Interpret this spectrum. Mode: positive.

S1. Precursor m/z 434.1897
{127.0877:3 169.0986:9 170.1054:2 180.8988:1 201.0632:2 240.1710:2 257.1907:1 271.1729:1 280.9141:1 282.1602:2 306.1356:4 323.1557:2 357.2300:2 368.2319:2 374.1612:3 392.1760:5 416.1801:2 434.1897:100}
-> Formula C22H25F2N3O4 ([M+H]+), rings plus double bonds: 11. No structure assigned. Retention 0.6 min.
Peak formulas, by exact mass: 169.0986 = C5H14FN2O3+ | 257.1907 = C18H25O+ (C4HF2N3O3 lost) | 374.1612 = C20H23FN2O4+• | 392.1760 = C20H24F2N3O3+ (C2H2O lost) | 434.1897 = precursor

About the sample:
Species: Homo sapiens
MS platform: maXis impact HD
This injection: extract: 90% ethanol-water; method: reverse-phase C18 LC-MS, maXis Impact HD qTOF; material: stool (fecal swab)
Dataset: American Gut Phase 1 - Metabolomics
Tags: human, stool, fecal, metabolome
